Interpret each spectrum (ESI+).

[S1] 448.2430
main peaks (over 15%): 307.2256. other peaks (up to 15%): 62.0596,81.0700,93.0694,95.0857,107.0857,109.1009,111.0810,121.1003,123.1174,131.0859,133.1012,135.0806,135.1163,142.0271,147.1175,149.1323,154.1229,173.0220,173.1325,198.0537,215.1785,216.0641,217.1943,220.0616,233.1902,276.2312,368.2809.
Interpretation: Lipid: LPE 16:3 (C21H38NO7P, [M+H]+). The chain is known only by its carbons and double bonds. Retention time: 14.8 min.
Annotated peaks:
- m/z 307.2256 C19H31O3+
- m/z 276.2312 C18H30NO+
- m/z 215.1785 C16H23+
- m/z 135.1163 C10H15+
- m/z 133.1012 C10H13+
- m/z 121.1003 C9H13+
- m/z 107.0857 C8H11+
- m/z 95.0857 C7H11+
- m/z 93.0694 C7H9+
- m/z 81.0700 C6H9+
- m/z 62.0596 C2H8NO+

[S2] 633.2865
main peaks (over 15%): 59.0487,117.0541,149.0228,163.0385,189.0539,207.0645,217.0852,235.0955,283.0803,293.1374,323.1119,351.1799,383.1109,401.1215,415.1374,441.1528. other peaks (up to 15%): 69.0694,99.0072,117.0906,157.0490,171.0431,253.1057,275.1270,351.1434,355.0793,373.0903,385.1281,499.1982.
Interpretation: C33H45O12+; most likely C33H44O12 as [M+H]+. No structure assigned. Estimated probability 0.92. Retention time: 18.0 min.
Annotated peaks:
- m/z 441.1528 C24H25O8+
- m/z 415.1374 C22H23O8+
- m/z 401.1215 C21H21O8+
- m/z 385.1281 C21H21O7+
- m/z 383.1109 C21H19O7+
- m/z 373.0903 C19H17O8+
- m/z 355.0793 C19H15O7+
- m/z 351.1799 C19H27O6+
- m/z 351.1434 C18H23O7+
- m/z 323.1119 C16H19O7+
- m/z 293.1374 C16H21O5+
- m/z 283.0803 C13H15O7+
- m/z 275.1270 C16H19O4+
- m/z 253.1057 C13H17O5+
- m/z 235.0955 C13H15O4+
- m/z 217.0852 C13H13O3+
- m/z 207.0645 C11H11O4+
- m/z 189.0539 C11H9O3+
- m/z 171.0431 C11H7O2+
- m/z 163.0385 C9H7O3+
- m/z 157.0490 C7H9O4+
- m/z 149.0228 C8H5O3+
- m/z 117.0906 C6H13O2+
- m/z 117.0541 C5H9O3+
- m/z 99.0072 C4H3O3+
- m/z 69.0694 C5H9+
- m/z 59.0487 C3H7O+

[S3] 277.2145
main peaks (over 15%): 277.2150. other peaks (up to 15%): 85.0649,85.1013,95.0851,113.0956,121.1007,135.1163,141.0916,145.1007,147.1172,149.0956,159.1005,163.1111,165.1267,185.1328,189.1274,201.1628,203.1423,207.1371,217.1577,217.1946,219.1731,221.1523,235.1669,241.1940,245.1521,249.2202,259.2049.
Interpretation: The ion is C18H29O2+. Estimated probability 1.00. Retention time: 18.7 min.
Annotated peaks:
- m/z 277.2150 C18H29O2+ (precursor)
- m/z 259.2049 C18H27O+
- m/z 249.2202 C17H29O+
- m/z 241.1940 C18H25+
- m/z 221.1523 C14H21O2+
- m/z 219.1731 C15H23O+
- m/z 217.1946 C16H25+
- m/z 217.1577 C15H21O+
- m/z 207.1371 C13H19O2+
- m/z 203.1423 C14H19O+
- m/z 201.1628 C15H21+
- m/z 189.1274 C13H17O+
- m/z 165.1267 C11H17O+
- m/z 163.1111 C11H15O+
- m/z 149.0956 C10H13O+
- m/z 147.1172 C11H15+
- m/z 145.1007 C11H13+
- m/z 135.1163 C10H15+
- m/z 121.1007 C9H13+
- m/z 113.0956 C7H13O+
- m/z 95.0851 C7H11+
- m/z 85.1013 C6H13+
- m/z 85.0649 C5H9O+

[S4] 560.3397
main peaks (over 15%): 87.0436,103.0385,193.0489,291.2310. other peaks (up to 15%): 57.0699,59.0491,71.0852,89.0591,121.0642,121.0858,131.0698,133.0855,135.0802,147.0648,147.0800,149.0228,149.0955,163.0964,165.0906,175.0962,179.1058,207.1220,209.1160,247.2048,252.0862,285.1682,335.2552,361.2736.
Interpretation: The ion is C28H50NO10+. Estimated probability 0.98. Retention time: 19.0 min.
Annotated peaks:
- m/z 291.2310 C19H31O2+
- m/z 285.1682 C15H25O5+
- m/z 252.0862 C12H14NO5+
- m/z 247.2048 C17H27O+
- m/z 209.1160 C12H17O3+
- m/z 193.0489 C10H9O4+
- m/z 175.0962 C8H15O4+
- m/z 165.0906 C10H13O2+
- m/z 149.0228 C8H5O3+
- m/z 147.0648 C6H11O4+
- m/z 133.0855 C6H13O3+
- m/z 131.0698 C6H11O3+
- m/z 121.0642 C8H9O+
- m/z 103.0385 C4H7O3+
- m/z 89.0591 C4H9O2+
- m/z 87.0436 C4H7O2+
- m/z 71.0852 C5H11+

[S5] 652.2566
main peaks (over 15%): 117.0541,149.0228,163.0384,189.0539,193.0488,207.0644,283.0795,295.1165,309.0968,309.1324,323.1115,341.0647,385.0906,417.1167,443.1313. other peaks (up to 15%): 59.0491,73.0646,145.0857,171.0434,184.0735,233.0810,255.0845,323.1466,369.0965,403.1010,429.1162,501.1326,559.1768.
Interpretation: C31H42NO14+; most likely C31H38O14 as [M+NH4]+. No structure assigned. Estimated probability 0.94. Retention time: 15.8 min.
Annotated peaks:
- m/z 559.1768 C28H31O12+
- m/z 443.1313 C23H23O9+
- m/z 429.1162 C22H21O9+
- m/z 417.1167 C21H21O9+
- m/z 403.1010 C20H19O9+
- m/z 385.0906 C20H17O8+
- m/z 369.0965 C20H17O7+
- m/z 341.0647 C18H13O7+
- m/z 323.1466 C17H23O6+
- m/z 323.1115 C16H19O7+
- m/z 309.1324 C16H21O6+
- m/z 309.0968 C15H17O7+
- m/z 295.1165 C15H19O6+
- m/z 283.0795 C13H15O7+
- m/z 255.0845 C12H15O6+
- m/z 233.0810 C13H13O4+
- m/z 207.0644 C11H11O4+
- m/z 193.0488 C10H9O4+
- m/z 189.0539 C11H9O3+
- m/z 171.0434 C11H7O2+
- m/z 163.0384 C9H7O3+
- m/z 149.0228 C8H5O3+
- m/z 145.0857 C7H13O3+
- m/z 117.0541 C5H9O3+
- m/z 73.0646 C4H9O+
- m/z 59.0491 C3H7O+

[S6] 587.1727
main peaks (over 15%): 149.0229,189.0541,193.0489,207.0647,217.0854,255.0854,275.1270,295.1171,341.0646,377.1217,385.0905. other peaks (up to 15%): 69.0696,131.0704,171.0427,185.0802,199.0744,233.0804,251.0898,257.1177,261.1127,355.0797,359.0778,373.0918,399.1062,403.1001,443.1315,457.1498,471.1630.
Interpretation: Tentative composition C29H31O13+. Estimated probability 0.81. Retention time: 15.4 min.
Annotated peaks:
- m/z 471.1630 C25H27O9+
- m/z 443.1315 C23H23O9+
- m/z 403.1001 C20H19O9+
- m/z 385.0905 C20H17O8+
- m/z 377.1217 C19H21O8+
- m/z 373.0918 C19H17O8+
- m/z 355.0797 C19H15O7+
- m/z 341.0646 C18H13O7+
- m/z 295.1171 C15H19O6+
- m/z 275.1270 C16H19O4+
- m/z 255.0854 C12H15O6+
- m/z 251.0898 C13H15O5+
- m/z 233.0804 C13H13O4+
- m/z 217.0854 C13H13O3+
- m/z 207.0647 C11H11O4+
- m/z 199.0744 C13H11O2+
- m/z 193.0489 C10H9O4+
- m/z 189.0541 C11H9O3+
- m/z 185.0802 C9H13O4+
- m/z 171.0427 C11H7O2+
- m/z 149.0229 C8H5O3+
- m/z 69.0696 C5H9+

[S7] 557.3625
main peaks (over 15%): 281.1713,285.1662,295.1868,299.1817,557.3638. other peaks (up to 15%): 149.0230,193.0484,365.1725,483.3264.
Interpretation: C28H54NaO9+; most likely C28H54O9 as [M+Na]+. No structure assigned. Estimated probability 0.92. Retention time: 18.2 min.
Annotated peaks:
- m/z 557.3638 C28H54NaO9+ (precursor)
- m/z 299.1817 C14H28NaO5+
- m/z 295.1868 C15H28NaO4+
- m/z 285.1662 C13H26NaO5+
- m/z 281.1713 C14H26NaO4+
- m/z 149.0230 C8H5O3+

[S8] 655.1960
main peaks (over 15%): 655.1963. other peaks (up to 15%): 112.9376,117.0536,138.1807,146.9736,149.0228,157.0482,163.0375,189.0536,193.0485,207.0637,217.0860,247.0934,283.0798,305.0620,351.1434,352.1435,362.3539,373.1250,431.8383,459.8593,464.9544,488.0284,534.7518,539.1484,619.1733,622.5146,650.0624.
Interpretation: C31H36NaO14+; most likely C31H36O14 as [M+Na]+. No structure assigned. Estimated probability 0.94. Retention time: 18.1 min.
Annotated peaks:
- m/z 655.1963 C31H36NaO14+ (precursor)
- m/z 539.1484 C26H28NaO11+
- m/z 373.1250 C18H22NaO7+
- m/z 351.1434 C18H23O7+
- m/z 305.0620 C13H14NaO7+
- m/z 283.0798 C13H15O7+
- m/z 247.0934 C12H16NaO4+
- m/z 217.0860 C13H13O3+
- m/z 207.0637 C11H11O4+
- m/z 193.0485 C10H9O4+
- m/z 189.0536 C11H9O3+
- m/z 163.0375 C9H7O3+
- m/z 157.0482 C7H9O4+
- m/z 149.0228 C8H5O3+
- m/z 117.0536 C5H9O3+

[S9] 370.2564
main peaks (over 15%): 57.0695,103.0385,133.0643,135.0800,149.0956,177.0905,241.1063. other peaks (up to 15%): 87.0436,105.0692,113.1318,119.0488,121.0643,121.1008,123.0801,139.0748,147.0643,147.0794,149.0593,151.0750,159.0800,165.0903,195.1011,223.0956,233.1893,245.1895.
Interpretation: The ion is C20H36NO5+. Estimated probability 0.96. Retention time: 18.5 min.
Annotated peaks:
- m/z 241.1063 C12H17O5+
- m/z 195.1011 C11H15O3+
- m/z 177.0905 C11H13O2+
- m/z 151.0750 C9H11O2+
- m/z 149.0956 C10H13O+
- m/z 149.0593 C9H9O2+
- m/z 139.0748 C8H11O2+
- m/z 135.0800 C9H11O+
- m/z 133.0643 C9H9O+
- m/z 121.0643 C8H9O+
- m/z 103.0385 C4H7O3+
- m/z 87.0436 C4H7O2+
- m/z 57.0695 C4H9+

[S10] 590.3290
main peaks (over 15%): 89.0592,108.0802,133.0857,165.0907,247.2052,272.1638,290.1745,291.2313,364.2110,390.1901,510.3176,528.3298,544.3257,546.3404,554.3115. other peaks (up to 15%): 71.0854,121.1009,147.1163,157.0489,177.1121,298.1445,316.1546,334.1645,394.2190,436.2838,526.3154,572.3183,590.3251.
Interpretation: C32H48NO9+; most likely C32H47NO9 as [M+H]+. No structure assigned. Estimated probability 0.81. Retention time: 19.1 min.
Annotated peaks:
- m/z 590.3251 C32H48NO9+ (precursor)
- m/z 572.3183 C32H46NO8+
- m/z 554.3115 C32H44NO7+
- m/z 546.3404 C31H48NO7+
- m/z 544.3257 C31H46NO7+
- m/z 528.3298 C31H46NO6+
- m/z 526.3154 C31H44NO6+
- m/z 510.3176 C31H44NO5+
- m/z 436.2838 C28H38NO3+
- m/z 390.1901 C21H28NO6+
- m/z 364.2110 C20H30NO5+
- m/z 334.1645 C18H24NO5+
- m/z 291.2313 C19H31O2+
- m/z 290.1745 C17H24NO3+
- m/z 272.1638 C17H22NO2+
- m/z 247.2052 C17H27O+
- m/z 165.0907 C10H13O2+
- m/z 157.0489 C7H9O4+
- m/z 147.1163 C11H15+
- m/z 121.1009 C9H13+
- m/z 108.0802 C7H10N+
- m/z 71.0854 C5H11+

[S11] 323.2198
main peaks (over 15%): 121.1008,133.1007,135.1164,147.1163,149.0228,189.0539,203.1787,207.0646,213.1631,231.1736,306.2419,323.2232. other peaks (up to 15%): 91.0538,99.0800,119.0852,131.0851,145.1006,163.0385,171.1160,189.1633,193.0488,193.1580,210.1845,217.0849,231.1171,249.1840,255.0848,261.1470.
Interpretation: The ion is C19H31O4+. Estimated probability 1.00. Retention time: 15.1 min.
Annotated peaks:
- m/z 323.2232 C19H31O4+ (precursor)
- m/z 261.1470 C16H21O3+
- m/z 249.1840 C16H25O2+
- m/z 231.1736 C16H23O+
- m/z 213.1631 C16H21+
- m/z 203.1787 C15H23+
- m/z 193.1580 C13H21O+
- m/z 189.1633 C14H21+
- m/z 171.1160 C13H15+
- m/z 163.0385 C9H7O3+
- m/z 149.0228 C8H5O3+
- m/z 147.1163 C11H15+
- m/z 145.1006 C11H13+
- m/z 135.1164 C10H15+
- m/z 133.1007 C10H13+
- m/z 131.0851 C10H11+
- m/z 121.1008 C9H13+
- m/z 119.0852 C9H11+
- m/z 99.0800 C6H11O+
- m/z 91.0538 C7H7+

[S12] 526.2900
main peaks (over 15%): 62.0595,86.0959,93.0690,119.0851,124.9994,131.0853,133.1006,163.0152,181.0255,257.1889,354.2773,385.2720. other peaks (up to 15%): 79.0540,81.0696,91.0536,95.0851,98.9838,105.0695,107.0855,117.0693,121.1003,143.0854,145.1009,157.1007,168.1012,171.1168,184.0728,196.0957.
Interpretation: The ion is C27H45NO7P+. Likely class: Glycerophospholipids. Estimated probability 1.00. Retention time: 17.6 min.
Annotated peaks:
- m/z 385.2720 C25H37O3+
- m/z 354.2773 C24H36NO+
- m/z 257.1889 C18H25O+
- m/z 196.0957 C10H14NO3+
- m/z 184.0728 C5H15NO4P+
- m/z 181.0255 C5H10O5P+
- m/z 171.1168 C13H15+
- m/z 168.1012 C9H14NO2+
- m/z 163.0152 C5H8O4P+
- m/z 157.1007 C12H13+
- m/z 145.1009 C11H13+
- m/z 143.0854 C11H11+
- m/z 133.1006 C10H13+
- m/z 131.0853 C10H11+
- m/z 124.9994 C2H6O4P+
- m/z 121.1003 C9H13+
- m/z 119.0851 C9H11+
- m/z 117.0693 C9H9+
- m/z 107.0855 C8H11+
- m/z 105.0695 C8H9+
- m/z 98.9838 H4O4P+
- m/z 95.0851 C7H11+
- m/z 93.0690 C7H9+
- m/z 91.0536 C7H7+
- m/z 86.0959 C5H12N+
- m/z 81.0696 C6H9+
- m/z 79.0540 C6H7+
- m/z 62.0595 C2H8NO+

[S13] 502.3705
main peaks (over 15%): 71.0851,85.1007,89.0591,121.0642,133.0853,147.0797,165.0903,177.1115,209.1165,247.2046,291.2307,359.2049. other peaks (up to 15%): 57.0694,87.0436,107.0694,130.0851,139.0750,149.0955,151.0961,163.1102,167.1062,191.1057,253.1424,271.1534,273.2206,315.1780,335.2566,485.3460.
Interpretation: The ion is C27H52NO7+. Likely class: Benzene and substituted derivatives. Estimated probability 1.00. Retention time: 19.2 min.
Annotated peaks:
- m/z 359.2049 C18H31O7+
- m/z 315.1780 C16H27O6+
- m/z 271.1534 C14H23O5+
- m/z 247.2046 C17H27O+
- m/z 209.1165 C12H17O3+
- m/z 191.1057 C12H15O2+
- m/z 165.0903 C10H13O2+
- m/z 163.1102 C11H15O+
- m/z 149.0955 C10H13O+
- m/z 147.0797 C10H11O+
- m/z 121.0642 C8H9O+
- m/z 107.0694 C4H11O3+
- m/z 87.0436 C4H7O2+
- m/z 85.1007 C6H13+
- m/z 71.0851 C5H11+
- m/z 57.0694 C4H9+

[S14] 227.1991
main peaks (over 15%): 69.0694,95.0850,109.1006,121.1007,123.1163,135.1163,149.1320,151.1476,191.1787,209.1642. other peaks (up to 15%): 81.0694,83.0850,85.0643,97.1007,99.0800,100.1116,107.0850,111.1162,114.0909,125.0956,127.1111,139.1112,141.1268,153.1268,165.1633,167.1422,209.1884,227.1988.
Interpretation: The ion is C14H27O2+. Estimated probability 1.00. Retention time: 15.6 min.
Annotated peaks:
- m/z 227.1988 C14H27O2+ (precursor)
- m/z 209.1884 C14H25O+
- m/z 191.1787 C14H23+
- m/z 167.1422 C11H19O+
- m/z 165.1633 C12H21+
- m/z 153.1268 C10H17O+
- m/z 151.1476 C11H19+
- m/z 149.1320 C11H17+
- m/z 139.1112 C9H15O+
- m/z 127.1111 C8H15O+
- m/z 125.0956 C8H13O+
- m/z 123.1163 C9H15+
- m/z 121.1007 C9H13+
- m/z 111.1162 C8H15+
- m/z 109.1006 C8H13+
- m/z 107.0850 C8H11+
- m/z 99.0800 C6H11O+
- m/z 97.1007 C7H13+
- m/z 95.0850 C7H11+
- m/z 85.0643 C5H9O+
- m/z 83.0850 C6H11+
- m/z 81.0694 C6H9+
- m/z 69.0694 C5H9+

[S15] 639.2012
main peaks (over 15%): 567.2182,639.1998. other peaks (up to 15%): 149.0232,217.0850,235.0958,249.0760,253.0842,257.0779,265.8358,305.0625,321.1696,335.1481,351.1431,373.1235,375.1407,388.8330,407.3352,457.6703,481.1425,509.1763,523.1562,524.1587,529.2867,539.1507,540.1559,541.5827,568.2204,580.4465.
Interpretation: C31H36NaO13+; most likely C31H36O13 as [M+Na]+. No structure assigned. Estimated probability 0.96. Retention time: 18.1 min.
Annotated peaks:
- m/z 639.1998 C31H36NaO13+ (precursor)
- m/z 509.1763 C26H30NaO9+
- m/z 375.1407 C18H24NaO7+
- m/z 373.1235 C18H22NaO7+
- m/z 351.1431 C18H23O7+
- m/z 335.1481 C18H23O6+
- m/z 305.0625 C13H14NaO7+
- m/z 257.0779 C13H14NaO4+

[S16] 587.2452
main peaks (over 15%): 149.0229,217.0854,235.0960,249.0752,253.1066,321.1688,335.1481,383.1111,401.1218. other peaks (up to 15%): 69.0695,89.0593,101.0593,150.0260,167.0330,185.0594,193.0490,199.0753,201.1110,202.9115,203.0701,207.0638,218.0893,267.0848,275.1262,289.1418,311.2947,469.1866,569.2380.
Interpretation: Tentative composition C31H39O11+. Estimated probability 0.82. Retention time: 18.3 min.
Annotated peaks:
- m/z 569.2380 C31H37O10+
- m/z 401.1218 C21H21O8+
- m/z 383.1111 C21H19O7+
- m/z 335.1481 C18H23O6+
- m/z 321.1688 C18H25O5+
- m/z 289.1418 C17H21O4+
- m/z 275.1262 C16H19O4+
- m/z 267.0848 C13H15O6+
- m/z 253.1066 C13H17O5+
- m/z 249.0752 C13H13O5+
- m/z 235.0960 C13H15O4+
- m/z 217.0854 C13H13O3+
- m/z 207.0638 C11H11O4+
- m/z 203.0701 C12H11O3+
- m/z 201.1110 C10H17O4+
- m/z 199.0753 C13H11O2+
- m/z 193.0490 C10H9O4+
- m/z 185.0594 C12H9O2+
- m/z 167.0330 C8H7O4+
- m/z 149.0229 C8H5O3+
- m/z 101.0593 C5H9O2+
- m/z 89.0593 C4H9O2+
- m/z 69.0695 C5H9+

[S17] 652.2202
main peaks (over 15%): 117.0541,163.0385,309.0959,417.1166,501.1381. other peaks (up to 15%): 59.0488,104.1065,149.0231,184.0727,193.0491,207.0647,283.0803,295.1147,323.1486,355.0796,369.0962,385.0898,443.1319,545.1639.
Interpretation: C30H38NO15+; most likely C30H34O15 as [M+NH4]+. No structure assigned. Likely class: Carboxylic acids and derivatives. Estimated probability 0.99. Retention time: 16.0 min.
Annotated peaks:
- m/z 545.1639 C27H29O12+
- m/z 501.1381 C25H25O11+
- m/z 443.1319 C23H23O9+
- m/z 417.1166 C21H21O9+
- m/z 309.0959 C15H17O7+
- m/z 283.0803 C13H15O7+
- m/z 207.0647 C11H11O4+
- m/z 193.0491 C10H9O4+
- m/z 184.0727 C9H12O4+•
- m/z 163.0385 C9H7O3+
- m/z 117.0541 C5H9O3+
- m/z 59.0488 C3H7O+

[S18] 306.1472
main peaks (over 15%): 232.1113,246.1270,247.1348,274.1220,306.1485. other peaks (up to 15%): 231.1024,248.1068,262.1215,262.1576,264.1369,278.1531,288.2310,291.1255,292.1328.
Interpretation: The ion is C20H20NO2+. Estimated probability 0.98. Retention time: 18.8 min.
Annotated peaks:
- m/z 306.1485 C20H20NO2+ (precursor)
- m/z 278.1531 C19H20NO+
- m/z 274.1220 C19H16NO+
- m/z 247.1348 C18H17N+•
- m/z 246.1270 C18H16N+
- m/z 232.1113 C17H14N+

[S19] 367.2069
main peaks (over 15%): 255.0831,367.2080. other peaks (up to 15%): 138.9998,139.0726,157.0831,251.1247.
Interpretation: C18H32NaO6+; most likely C18H32O6 as [M+Na]+. No structure assigned. Likely class: Fatty Acyls. Estimated probability 1.00. Retention time: 17.9 min.
Annotated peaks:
- m/z 367.2080 C18H32NaO6+ (precursor)
- m/z 255.0831 C10H16NaO6+
- m/z 251.1247 C12H20NaO4+
- m/z 157.0831 C6H14NaO3+
- m/z 139.0726 C6H12NaO2+
- m/z 138.9998 C4H4NaO4+

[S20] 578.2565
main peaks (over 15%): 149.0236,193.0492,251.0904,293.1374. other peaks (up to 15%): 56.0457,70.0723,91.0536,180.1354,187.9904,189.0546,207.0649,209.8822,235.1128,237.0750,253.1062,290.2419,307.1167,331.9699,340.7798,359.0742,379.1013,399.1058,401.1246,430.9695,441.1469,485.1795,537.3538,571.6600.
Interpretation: C29H40NO11+; most likely C29H36O11 as [M+NH4]+. No structure assigned. Estimated probability 0.96. Retention time: 16.2 min.
Annotated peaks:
- m/z 485.1795 C26H29O9+
- m/z 379.1013 C18H19O9+
- m/z 359.0742 C18H15O8+
- m/z 307.1167 C16H19O6+
- m/z 293.1374 C16H21O5+
- m/z 253.1062 C13H17O5+
- m/z 251.0904 C13H15O5+
- m/z 237.0750 C12H13O5+
- m/z 207.0649 C11H11O4+
- m/z 193.0492 C10H9O4+
- m/z 189.0546 C11H9O3+
- m/z 149.0236 C8H5O3+
- m/z 91.0536 C7H7+

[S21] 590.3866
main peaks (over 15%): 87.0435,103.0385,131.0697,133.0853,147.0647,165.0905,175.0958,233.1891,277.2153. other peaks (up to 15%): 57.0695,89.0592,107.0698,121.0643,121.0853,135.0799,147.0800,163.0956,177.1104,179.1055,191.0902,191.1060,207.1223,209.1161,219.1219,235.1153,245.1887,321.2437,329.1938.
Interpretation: C30H56NO10+; most likely C30H52O10 as [M+NH4]+. No structure assigned. Likely class: Benzene and substituted derivatives. Estimated probability 0.99. Retention time: 18.6 min.
Candidates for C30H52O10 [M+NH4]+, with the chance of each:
- 18% CC(C)(C)CC(C)(C)c1ccc(OCCOCCOCCOCCOCCOCCOCCOCC(=O)O)cc1 (in silico)
- 7% CCCCCCCCc1ccc(OCCOCCOCCOCCOCCOCCOCCOCC(=O)O)cc1
- 75% something else
Annotated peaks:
- m/z 329.1938 C17H29O6+
- m/z 277.2153 C18H29O2+
- m/z 233.1891 C16H25O+
- m/z 209.1161 C12H17O3+
- m/z 207.1223 C9H19O5+
- m/z 179.1055 C11H15O2+
- m/z 175.0958 C8H15O4+
- m/z 165.0905 C10H13O2+
- m/z 147.0800 C10H11O+
- m/z 147.0647 C6H11O4+
- m/z 135.0799 C9H11O+
- m/z 133.0853 C6H13O3+
- m/z 131.0697 C6H11O3+
- m/z 121.0643 C8H9O+
- m/z 107.0698 C4H11O3+
- m/z 103.0385 C4H7O3+
- m/z 89.0592 C4H9O2+
- m/z 87.0435 C4H7O2+
- m/z 57.0695 C4H9+

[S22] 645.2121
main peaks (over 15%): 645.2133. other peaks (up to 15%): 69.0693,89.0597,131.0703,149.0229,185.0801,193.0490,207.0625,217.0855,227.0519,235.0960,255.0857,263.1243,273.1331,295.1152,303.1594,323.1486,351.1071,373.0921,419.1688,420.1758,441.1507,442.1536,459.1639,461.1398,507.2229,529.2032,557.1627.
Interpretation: C30H38NaO14+; most likely C30H38O14 as [M+Na]+. No structure assigned. Estimated probability 0.94. Retention time: 16.0 min.
Annotated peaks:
- m/z 645.2133 C30H38NaO14+ (precursor)
- m/z 461.1398 C21H26NaO10+
- m/z 459.1639 C24H27O9+
- m/z 441.1507 C22H26NaO8+
- m/z 420.1758 C22H28O8+•
- m/z 419.1688 C22H27O8+
- m/z 351.1071 C17H19O8+
- m/z 323.1486 C17H23O6+
- m/z 295.1152 C13H20NaO6+
- m/z 273.1331 C13H21O6+
- m/z 255.0857 C12H15O6+
- m/z 235.0960 C13H15O4+
- m/z 227.0519 C8H12NaO6+
- m/z 217.0855 C13H13O3+
- m/z 207.0625 C9H12NaO4+
- m/z 193.0490 C10H9O4+
- m/z 185.0801 C9H13O4+
- m/z 149.0229 C8H5O3+
- m/z 131.0703 C6H11O3+
- m/z 89.0597 C4H9O2+
- m/z 69.0693 C5H9+

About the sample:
Source given for the study: environmental samples
MS platform: LTQ Orbitrap Elite
Preparation in this study: 1 L bulk water filtered (0.2 um), dissolved organic matter extracted by solid phase extraction on PPL (200 mg); LTQ Orbitrap Elite LC-MS.
Extract: solid phase extraction, PPL 200 mg
Material: bulk seawater dissolved organic matter
Project: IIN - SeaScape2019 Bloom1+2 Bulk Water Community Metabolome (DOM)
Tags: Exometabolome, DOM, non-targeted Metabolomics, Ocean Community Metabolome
